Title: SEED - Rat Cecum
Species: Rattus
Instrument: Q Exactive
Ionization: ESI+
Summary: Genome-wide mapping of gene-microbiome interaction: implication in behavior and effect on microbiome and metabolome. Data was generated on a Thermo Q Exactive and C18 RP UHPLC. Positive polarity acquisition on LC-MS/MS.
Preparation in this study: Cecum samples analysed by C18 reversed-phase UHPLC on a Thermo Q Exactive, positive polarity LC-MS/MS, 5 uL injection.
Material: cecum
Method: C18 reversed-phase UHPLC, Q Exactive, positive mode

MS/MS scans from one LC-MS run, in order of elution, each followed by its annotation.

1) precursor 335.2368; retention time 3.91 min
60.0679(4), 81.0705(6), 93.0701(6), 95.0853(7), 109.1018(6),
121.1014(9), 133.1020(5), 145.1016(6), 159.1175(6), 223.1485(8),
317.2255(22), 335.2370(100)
Ion formula probably C24H31O+. May be an in-source fragment. Estimated probability 0.86.
Assigned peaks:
335.2370 C24H31O+ (precursor)
317.2255 C24H29+ loss of H2O
223.1485 C17H19+ loss of C7H12O
159.1175 C12H15+ loss of C12H16O
145.1016 C11H13+ loss of C13H18O
133.1020 C10H13+
121.1014 C9H13+
109.1018 C8H13+
95.0853 C7H11+
93.0701 C7H9+
81.0705 C6H9+

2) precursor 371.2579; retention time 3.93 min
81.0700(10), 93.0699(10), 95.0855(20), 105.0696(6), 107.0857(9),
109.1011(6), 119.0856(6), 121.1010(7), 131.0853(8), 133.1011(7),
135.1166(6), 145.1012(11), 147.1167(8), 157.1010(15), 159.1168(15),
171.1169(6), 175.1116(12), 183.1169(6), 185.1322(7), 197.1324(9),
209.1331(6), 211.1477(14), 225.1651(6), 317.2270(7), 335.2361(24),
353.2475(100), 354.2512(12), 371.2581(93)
The ion is C24H35O3+. Class: Steroids and steroid derivatives. Estimated probability 1.00.
Assigned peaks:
371.2581 C24H35O3+ (precursor)
353.2475 C24H33O2+ loss of H2O
335.2361 C24H31O+ loss of 2 H2O
317.2270 C24H29+ loss of 3 H2O
211.1477 C16H19+ loss of C8H16O3
209.1331 C16H17+ loss of C8H18O3
197.1324 C15H17+ loss of C9H18O3
185.1322 C14H17+ loss of C10H18O3
183.1169 C14H15+ loss of C10H20O3
175.1116 C12H15O+ loss of C12H20O2
171.1169 C13H15+
159.1168 C12H15+
157.1010 C12H13+
147.1167 C11H15+
145.1012 C11H13+
135.1166 C10H15+
133.1011 C10H13+
131.0853 C10H11+
121.1010 C9H13+
119.0856 C9H11+
109.1011 C8H13+
107.0857 C8H11+
105.0696 C8H9+
95.0855 C7H11+
93.0699 C7H9+
81.0700 C6H9+

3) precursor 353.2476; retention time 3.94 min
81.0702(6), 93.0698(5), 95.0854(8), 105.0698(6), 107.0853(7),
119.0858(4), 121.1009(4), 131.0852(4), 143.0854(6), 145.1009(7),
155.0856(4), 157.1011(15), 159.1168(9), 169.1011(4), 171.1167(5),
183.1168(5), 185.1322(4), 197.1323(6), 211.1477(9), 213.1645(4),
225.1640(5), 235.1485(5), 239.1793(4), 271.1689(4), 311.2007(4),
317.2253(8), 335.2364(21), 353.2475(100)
The ion is C24H33O2+. Class: Steroids and steroid derivatives. Estimated probability 0.99.
Assigned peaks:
353.2475 C24H33O2+ (precursor)
335.2364 C24H31O+ loss of H2O
317.2253 C24H29+ loss of 2 H2O
311.2007 C21H27O2+ loss of C3H6
271.1689 C18H23O2+ loss of C6H10
239.1793 C18H23+ loss of C6H10O2
235.1485 C18H19+ loss of C6H14O2
225.1640 C17H21+ loss of C7H12O2
213.1645 C16H21+ loss of C8H12O2
211.1477 C16H19+ loss of C8H14O2
197.1323 C15H17+ loss of C9H16O2
185.1322 C14H17+ loss of C10H16O2
183.1168 C14H15+ loss of C10H18O2
171.1167 C13H15+ loss of C11H18O2
169.1011 C13H13+ loss of C11H20O2
159.1168 C12H15+ loss of C12H18O2
157.1011 C12H13+ loss of C12H20O2
155.0856 C12H11+ loss of C12H22O2
145.1009 C11H13+
143.0854 C11H11+
131.0852 C10H11+
121.1009 C9H13+
119.0858 C9H11+
107.0853 C8H11+
105.0698 C8H9+
95.0854 C7H11+
93.0698 C7H9+
81.0702 C6H9+

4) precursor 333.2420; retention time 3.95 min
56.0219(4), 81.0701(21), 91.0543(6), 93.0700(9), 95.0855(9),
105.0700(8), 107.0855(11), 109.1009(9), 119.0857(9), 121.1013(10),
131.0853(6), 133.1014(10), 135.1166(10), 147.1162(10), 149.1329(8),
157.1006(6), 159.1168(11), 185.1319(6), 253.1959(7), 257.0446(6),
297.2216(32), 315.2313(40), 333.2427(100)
C21H33O3+; most likely C21H32O3 as [M+H]+. No structure assigned. Estimated probability 0.85.
Assigned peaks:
333.2427 C21H33O3+ (precursor)
315.2313 C21H31O2+ loss of H2O
297.2216 C21H29O+ loss of 2 H2O
253.1959 C19H25+ loss of C2H8O3
185.1319 C14H17+ loss of C7H16O3
159.1168 C12H15+ loss of C9H18O3
157.1006 C12H13+ loss of C9H20O3
149.1329 C11H17+ loss of C10H16O3
147.1162 C11H15+ loss of C10H18O3
135.1166 C10H15+ loss of C11H18O3
133.1014 C10H13+
131.0853 C10H11+
121.1013 C9H13+
119.0857 C9H11+
109.1009 C8H13+
107.0855 C8H11+
105.0700 C8H9+
95.0855 C7H11+
93.0700 C7H9+
91.0543 C7H7+
81.0701 C6H9+
Chance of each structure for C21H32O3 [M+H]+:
Alfaxalone, CC(=O)C1CCC2C3CCC4CC(O)CCC4(C)C3C(=O)CC12C (30%)
CC(=O)C1=CCC2C3CCC4CC(O)C(O)CC4(C)C3CCC12C (13%)
21-Hydroxypregnenolone, CC12CCC(O)CC1=CCC1C2CCC2(C)C(C(=O)CO)CCC12 (12%)
CC(=O)C1CCC2C3CC(O)=C4CC(O)CCC4(C)C3CCC12C (8%)
something else (37%)

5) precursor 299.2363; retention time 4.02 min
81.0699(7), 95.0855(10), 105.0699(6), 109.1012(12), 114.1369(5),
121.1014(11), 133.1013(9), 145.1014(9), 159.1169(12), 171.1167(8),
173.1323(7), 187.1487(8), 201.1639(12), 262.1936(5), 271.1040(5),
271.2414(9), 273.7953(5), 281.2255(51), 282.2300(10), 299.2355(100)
The ion is C21H31O+. Estimated probability 0.99.
Assigned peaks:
299.2355 C21H31O+ (precursor)
281.2255 C21H29+ loss of H2O
271.2414 C20H31+ loss of CO
201.1639 C15H21+ loss of C6H10O
187.1487 C14H19+ loss of C7H12O
173.1323 C13H17+ loss of C8H14O
171.1167 C13H15+ loss of C8H16O
159.1169 C12H15+ loss of C9H16O
145.1014 C11H13+ loss of C10H18O
133.1013 C10H13+ loss of C11H18O
121.1014 C9H13+ loss of C12H18O
109.1012 C8H13+ loss of C13H18O
105.0699 C8H9+ loss of C13H22O
95.0855 C7H11+
81.0699 C6H9+
Chance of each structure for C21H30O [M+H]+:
CC1=CC2=CCC3C(CCC4(C)C(C=O)CCC34)C2(C)CC1 (7%)
CC=C(C)C=CC=C(C)C=CC1=C(C)CC(C=O)CC1(C)C (4%)
CC=C(C)C=CC=C(C)C=CC1=C(C)C(C=O)CCC1(C)C (3%)
something else (86%)
